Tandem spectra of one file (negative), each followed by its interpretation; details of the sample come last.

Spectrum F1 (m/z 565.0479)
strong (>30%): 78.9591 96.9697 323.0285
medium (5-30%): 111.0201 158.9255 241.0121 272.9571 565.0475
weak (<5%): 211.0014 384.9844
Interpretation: C15H24N2O17P2, seen as [M-H]-. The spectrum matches Uridine diphosphate glucose, O=c1ccn(C2OC(COP(=O)(O)OP(=O)(O)OC3OC(CO)C(O)C(O)C3O)C(O)C2O)c(=O)[nH]1 (MSI level 2). No standard was run, so an isomer is possible. Energy setting: 27.5.
Fragment ions: 78.9591 O3P-; 96.9697 H2O4P-; 111.0201 C4H3N2O2-; 211.0014 C5H8O7P-; 241.0121 C6H10O8P-; 272.9571 C5H7O9P2-; 323.0285 C9H12N2O9P-; 384.9844 C9H11N2O11P2-; 565.0475 C15H23N2O17P2- (precursor)

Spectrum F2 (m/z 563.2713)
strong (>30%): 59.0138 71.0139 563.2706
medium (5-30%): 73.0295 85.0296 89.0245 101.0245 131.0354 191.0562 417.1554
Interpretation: Composition C26H43O13-; not identified further. Energy setting: 27.5.
Fragment ions: 59.0138 C2H3O2-; 71.0139 C3H3O2-; 73.0295 C3H5O2-; 85.0296 C4H5O2-; 89.0245 C3H5O3-; 101.0245 C4H5O3-; 131.0354 C5H7O4-; 191.0562 C7H11O6-; 563.2706 C26H43O13- (precursor)

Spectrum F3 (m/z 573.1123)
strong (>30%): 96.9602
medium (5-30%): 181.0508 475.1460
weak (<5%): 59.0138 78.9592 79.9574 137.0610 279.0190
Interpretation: No annotation. Energy setting: 27.5.

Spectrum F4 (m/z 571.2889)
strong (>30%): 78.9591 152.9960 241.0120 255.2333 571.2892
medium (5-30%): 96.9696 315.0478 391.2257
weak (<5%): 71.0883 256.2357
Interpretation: [M-H]- of LPI 16:0, C25H49O12P (rule-based lipid annotation). Energy setting: 27.5.
Fragment ions: 78.9591 O3P-; 96.9696 H2O4P-; 152.9960 C3H6O5P-; 241.0120 C6H10O8P-; 255.2333 C16H31O2-; 391.2257 C19H36O6P-; 571.2892 C25H48O12P- (precursor)

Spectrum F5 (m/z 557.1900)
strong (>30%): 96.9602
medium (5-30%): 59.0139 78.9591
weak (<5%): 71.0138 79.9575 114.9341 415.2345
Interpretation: Unassigned. Energy setting: 27.5.

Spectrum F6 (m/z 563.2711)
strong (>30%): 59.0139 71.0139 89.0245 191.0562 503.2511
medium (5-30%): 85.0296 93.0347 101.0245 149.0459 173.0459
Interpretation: Composition C26H43O13-; not identified further. Energy setting: 27.5.
Fragment ions: 59.0139 C2H3O2-; 71.0139 C3H3O2-; 85.0296 C4H5O2-; 89.0245 C3H5O3-; 93.0347 C6H5O-; 101.0245 C4H5O3-; 149.0459 C5H9O5-; 173.0459 C7H9O5-; 191.0562 C7H11O6-; 503.2511 C24H39O11-

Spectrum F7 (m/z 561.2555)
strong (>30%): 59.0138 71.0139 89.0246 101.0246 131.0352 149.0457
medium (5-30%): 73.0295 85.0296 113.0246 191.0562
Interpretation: Composition C26H41O13-; not identified further. Energy setting: 27.5.
Fragment ions: 59.0138 C2H3O2-; 71.0139 C3H3O2-; 73.0295 C3H5O2-; 85.0296 C4H5O2-; 89.0246 C3H5O3-; 101.0246 C4H5O3-; 113.0246 C5H5O3-; 131.0352 C5H7O4-; 149.0457 C5H9O5-; 191.0562 C7H11O6-

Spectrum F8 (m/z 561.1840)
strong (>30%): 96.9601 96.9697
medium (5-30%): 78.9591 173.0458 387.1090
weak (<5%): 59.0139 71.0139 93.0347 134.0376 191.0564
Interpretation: Unassigned. Energy setting: 27.5.

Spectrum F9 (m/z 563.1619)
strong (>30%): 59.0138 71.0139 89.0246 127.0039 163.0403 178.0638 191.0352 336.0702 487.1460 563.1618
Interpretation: Composition C23H31O16-; not identified further. Energy setting: 27.5.
Fragment ions: 59.0138 C2H3O2-; 71.0139 C3H3O2-; 89.0246 C3H5O3-; 127.0039 C5H3O4-; 163.0403 C9H7O3-; 178.0638 C10H10O3-•; 191.0352 C10H7O4-; 336.0702 C12H16O11-•; 487.1460 C21H27O13-; 563.1618 C23H31O16- (precursor)

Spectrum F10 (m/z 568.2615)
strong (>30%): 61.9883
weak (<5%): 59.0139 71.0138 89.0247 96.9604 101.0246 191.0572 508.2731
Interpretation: No confident match or formula. Energy setting: 27.5.

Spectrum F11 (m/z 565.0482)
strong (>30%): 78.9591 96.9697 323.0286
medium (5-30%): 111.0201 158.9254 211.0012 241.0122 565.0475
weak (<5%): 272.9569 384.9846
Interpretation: [M-H]- of Uridine diphosphate glucose (C15H24N2O17P2); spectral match. O=c1ccn(C2OC(COP(=O)(O)OP(=O)(O)OC3OC(CO)C(O)C(O)C3O)C(O)C2O)c(=O)[nH]1 A positional isomer or stereoisomer could give the same spectrum. Energy setting: 27.5.
Fragment ions: 78.9591 O3P-; 96.9697 H2O4P-; 111.0201 C4H3N2O2-; 211.0012 C5H8O7P-; 241.0122 C6H10O8P-; 323.0286 C9H12N2O9P-; 384.9846 C9H11N2O11P2-; 565.0475 C15H23N2O17P2- (precursor)

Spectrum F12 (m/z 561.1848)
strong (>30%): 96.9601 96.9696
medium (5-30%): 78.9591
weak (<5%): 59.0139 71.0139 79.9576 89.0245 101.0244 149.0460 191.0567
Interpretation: No annotation. Energy setting: 27.5.

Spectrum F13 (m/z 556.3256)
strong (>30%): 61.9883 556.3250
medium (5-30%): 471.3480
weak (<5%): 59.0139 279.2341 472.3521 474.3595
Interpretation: Unknown. Energy setting: 27.5.

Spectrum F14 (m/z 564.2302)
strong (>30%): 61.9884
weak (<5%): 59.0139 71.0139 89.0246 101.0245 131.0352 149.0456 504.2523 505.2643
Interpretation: Level 4: C24H38NO14-. Energy setting: 27.5.

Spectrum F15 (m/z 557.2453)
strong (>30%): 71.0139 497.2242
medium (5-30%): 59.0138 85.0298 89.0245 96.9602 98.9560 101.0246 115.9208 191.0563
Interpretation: Likely formula C21H38O13 ([M+CH3COO]-, ion C23H41O15-). Energy setting: 27.5.
Fragment ions: 59.0138 C2H3O2-; 71.0139 C3H3O2-; 85.0298 C4H5O2-; 89.0245 C3H5O3-; 101.0246 C4H5O3-; 191.0563 C7H11O6-; 497.2242 C21H37O13-

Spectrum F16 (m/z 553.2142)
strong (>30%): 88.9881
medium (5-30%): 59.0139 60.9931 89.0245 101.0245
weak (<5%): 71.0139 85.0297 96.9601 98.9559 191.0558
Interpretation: Ion C23H37O15-; neutral C22H36O13, RDBE 5; structure open. Energy setting: 27.5.
Fragment ions: 59.0139 C2H3O2-; 60.9931 CHO3-; 71.0139 C3H3O2-; 88.9881 C2HO4-; 89.0245 C3H5O3-; 101.0245 C4H5O3-

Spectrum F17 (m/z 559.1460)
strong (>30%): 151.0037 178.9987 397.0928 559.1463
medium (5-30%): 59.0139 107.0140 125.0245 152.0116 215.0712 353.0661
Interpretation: Likely formula C27H28O13 ([M-H]-, ion C27H27O13-). Energy setting: 27.5.
Fragment ions: 59.0139 C2H3O2-; 125.0245 C6H5O3-; 152.0116 C7H4O4-•; 215.0712 C13H11O3-; 397.0928 C21H17O8-; 559.1463 C27H27O13- (precursor)

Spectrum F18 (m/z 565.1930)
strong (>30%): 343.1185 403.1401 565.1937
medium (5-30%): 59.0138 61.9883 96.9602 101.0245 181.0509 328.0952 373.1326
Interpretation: Composition C27H33O13-; not identified further. Likely class: Lignan glycosides. Energy setting: 27.5.
Fragment ions: 59.0138 C2H3O2-; 101.0245 C4H5O3-; 181.0509 C9H9O4-; 328.0952 C18H16O6-•; 343.1185 C19H19O6-; 403.1401 C21H23O8-; 565.1937 C27H33O13- (precursor)

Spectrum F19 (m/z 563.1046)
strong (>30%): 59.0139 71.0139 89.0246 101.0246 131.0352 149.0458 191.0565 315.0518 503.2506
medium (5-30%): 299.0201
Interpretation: Ion formula probably C25H23O15-. Energy setting: 27.5.
Fragment ions: 59.0139 C2H3O2-; 71.0139 C3H3O2-; 89.0246 C3H5O3-; 101.0246 C4H5O3-; 131.0352 C5H7O4-; 149.0458 C5H9O5-; 191.0565 C7H11O6-; 315.0518 C16H11O7-

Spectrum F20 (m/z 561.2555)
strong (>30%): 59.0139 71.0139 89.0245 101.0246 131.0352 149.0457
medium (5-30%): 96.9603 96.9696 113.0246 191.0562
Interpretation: Composition C26H41O13-; not identified further. Energy setting: 27.5.
Fragment ions: 59.0139 C2H3O2-; 71.0139 C3H3O2-; 89.0245 C3H5O3-; 101.0246 C4H5O3-; 113.0246 C5H5O3-; 131.0352 C5H7O4-; 149.0457 C5H9O5-; 191.0562 C7H11O6-

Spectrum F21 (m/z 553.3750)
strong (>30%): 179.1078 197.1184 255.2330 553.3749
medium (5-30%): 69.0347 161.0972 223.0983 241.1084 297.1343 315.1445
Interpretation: Composition C31H53O8-; not identified further. Energy setting: 27.5.
Fragment ions: 69.0347 C4H5O-; 161.0972 C11H13O-; 179.1078 C11H15O2-; 197.1184 C11H17O3-; 223.0983 C12H15O4-; 241.1084 C12H17O5-; 255.2330 C16H31O2-; 297.1343 C15H21O6-; 553.3749 C31H53O8- (precursor)

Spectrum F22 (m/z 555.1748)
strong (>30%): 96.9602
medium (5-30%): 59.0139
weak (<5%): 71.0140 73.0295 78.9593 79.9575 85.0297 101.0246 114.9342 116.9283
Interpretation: Unknown. Energy setting: 27.5.

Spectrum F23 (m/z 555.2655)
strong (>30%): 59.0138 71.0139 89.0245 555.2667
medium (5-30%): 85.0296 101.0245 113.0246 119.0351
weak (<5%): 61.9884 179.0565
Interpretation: Composition C24H43O14-; not identified further. Energy setting: 27.5.
Fragment ions: 59.0138 C2H3O2-; 71.0139 C3H3O2-; 85.0296 C4H5O2-; 89.0245 C3H5O3-; 101.0245 C4H5O3-; 113.0246 C5H5O3-; 119.0351 C4H7O4-; 179.0565 C6H11O6-; 555.2667 C24H43O14- (precursor)

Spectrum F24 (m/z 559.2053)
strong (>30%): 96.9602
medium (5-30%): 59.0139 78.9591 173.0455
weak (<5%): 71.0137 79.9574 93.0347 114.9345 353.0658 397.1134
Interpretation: Unassigned. Energy setting: 27.5.

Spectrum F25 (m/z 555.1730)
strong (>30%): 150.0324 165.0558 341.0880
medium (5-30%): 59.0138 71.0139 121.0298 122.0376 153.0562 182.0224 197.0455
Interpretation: Likely formula C25H32O14 ([M-H]-, ion C25H31O14-). Energy setting: 27.5.
Structure candidates for C25H32O14 [M-H]-, most likely first: COc1cc(C(O)C(O)CO)ccc1OC1OC(COC(=O)c2cc(OC)c(O)c(OC)c2)C(O)C(O)C1O (in silico) 11%; something else 89%
Fragment ions: 59.0138 C2H3O2-; 71.0139 C3H3O2-; 121.0298 C7H5O2-; 150.0324 C8H6O3-•; 153.0562 C8H9O3-; 165.0558 C9H9O3-; 197.0455 C9H9O5-; 341.0880 C15H17O9-

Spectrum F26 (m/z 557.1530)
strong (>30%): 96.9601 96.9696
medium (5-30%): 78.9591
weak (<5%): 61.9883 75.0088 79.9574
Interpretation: Unassigned. Energy setting: 27.5.

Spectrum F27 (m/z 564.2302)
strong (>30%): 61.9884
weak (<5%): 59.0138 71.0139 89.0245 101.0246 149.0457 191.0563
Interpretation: Level 4: C24H38NO14-. Energy setting: 27.5.

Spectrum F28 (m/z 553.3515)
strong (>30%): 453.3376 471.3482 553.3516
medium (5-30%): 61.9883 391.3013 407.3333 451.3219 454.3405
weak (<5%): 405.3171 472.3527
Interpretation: Unassigned. Energy setting: 27.5.

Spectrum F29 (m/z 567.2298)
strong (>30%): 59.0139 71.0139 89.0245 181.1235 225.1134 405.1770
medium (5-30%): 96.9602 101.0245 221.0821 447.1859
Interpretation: Likely formula C24H40O15 ([M-H]-, ion C24H39O15-). Energy setting: 27.5.
Fragment ions: 59.0139 C2H3O2-; 71.0139 C3H3O2-; 89.0245 C3H5O3-; 101.0245 C4H5O3-; 181.1235 C11H17O2-; 221.0821 C12H13O4-; 225.1134 C12H17O4-; 405.1770 C18H29O10-

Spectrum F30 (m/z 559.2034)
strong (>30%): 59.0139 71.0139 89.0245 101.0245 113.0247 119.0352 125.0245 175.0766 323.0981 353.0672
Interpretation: Ion formula probably C25H35O14-. Energy setting: 27.5.
Fragment ions: 59.0139 C2H3O2-; 71.0139 C3H3O2-; 89.0245 C3H5O3-; 101.0245 C4H5O3-; 113.0247 C5H5O3-; 119.0352 C4H7O4-; 125.0245 C6H5O3-; 175.0766 C11H11O2-; 323.0981 C12H19O10-

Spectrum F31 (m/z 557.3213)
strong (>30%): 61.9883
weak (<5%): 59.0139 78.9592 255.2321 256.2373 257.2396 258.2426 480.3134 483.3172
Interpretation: No annotation. Energy setting: 27.5.

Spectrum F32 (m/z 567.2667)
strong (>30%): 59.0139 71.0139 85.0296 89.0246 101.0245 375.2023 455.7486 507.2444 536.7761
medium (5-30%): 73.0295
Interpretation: Composition C25H43O14-; not identified further. Energy setting: 27.5.
Fragment ions: 59.0139 C2H3O2-; 71.0139 C3H3O2-; 73.0295 C3H5O2-; 85.0296 C4H5O2-; 89.0246 C3H5O3-; 101.0245 C4H5O3-; 375.2023 C18H31O8-; 507.2444 C23H39O12-

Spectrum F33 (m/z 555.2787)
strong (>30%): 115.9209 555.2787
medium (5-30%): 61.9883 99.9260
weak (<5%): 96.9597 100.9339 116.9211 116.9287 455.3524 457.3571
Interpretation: Unknown. Energy setting: 27.5.

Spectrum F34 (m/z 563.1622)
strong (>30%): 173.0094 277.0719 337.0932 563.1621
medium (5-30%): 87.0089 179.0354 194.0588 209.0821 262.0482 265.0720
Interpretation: Ion formula probably C23H31O16-. Energy setting: 27.5.
Fragment ions: 87.0089 C3H3O3-; 173.0094 C6H5O6-; 179.0354 C9H7O4-; 194.0588 C10H10O4-•; 209.0821 C11H13O4-; 262.0482 C13H10O6-•; 265.0720 C13H13O6-; 277.0719 C14H13O6-; 337.0932 C16H17O8-; 563.1621 C23H31O16- (precursor)

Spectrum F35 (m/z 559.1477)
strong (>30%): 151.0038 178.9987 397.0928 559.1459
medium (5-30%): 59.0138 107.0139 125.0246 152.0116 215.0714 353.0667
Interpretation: Likely formula C27H28O13 ([M-H]-, ion C27H27O13-). Energy setting: 27.5.
Fragment ions: 59.0138 C2H3O2-; 125.0246 C6H5O3-; 152.0116 C7H4O4-•; 215.0714 C13H11O3-; 353.0667 C19H13O7-; 397.0928 C21H17O8-; 559.1459 C27H27O13- (precursor)

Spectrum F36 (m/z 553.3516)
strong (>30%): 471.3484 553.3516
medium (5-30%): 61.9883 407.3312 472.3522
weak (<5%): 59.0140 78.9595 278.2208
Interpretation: No annotation. Energy setting: 27.5.

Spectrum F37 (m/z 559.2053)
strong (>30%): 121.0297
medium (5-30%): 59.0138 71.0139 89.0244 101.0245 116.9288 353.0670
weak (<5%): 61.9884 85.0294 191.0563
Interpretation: Composition C25H35O14-; not identified further. Energy setting: 27.5.
Fragment ions: 59.0138 C2H3O2-; 71.0139 C3H3O2-; 89.0244 C3H5O3-; 101.0245 C4H5O3-; 121.0297 C7H5O2-

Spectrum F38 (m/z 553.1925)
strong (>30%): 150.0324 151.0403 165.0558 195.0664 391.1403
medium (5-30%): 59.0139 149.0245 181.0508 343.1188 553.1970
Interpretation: Likely formula C26H34O13 ([M-H]-, ion C26H33O13-). Likely class: Lignan glycosides. Energy setting: 27.5.
Fragment ions: 59.0139 C2H3O2-; 149.0245 C8H5O3-; 150.0324 C8H6O3-•; 151.0403 C8H7O3-; 165.0558 C9H9O3-; 181.0508 C9H9O4-; 195.0664 C10H11O4-; 343.1188 C19H19O6-; 391.1403 C20H23O8-; 553.1970 C26H33O13- (precursor)

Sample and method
Species named by the depositors: Ilex latifolia
Mass spectrometer: Q Exactive
Study: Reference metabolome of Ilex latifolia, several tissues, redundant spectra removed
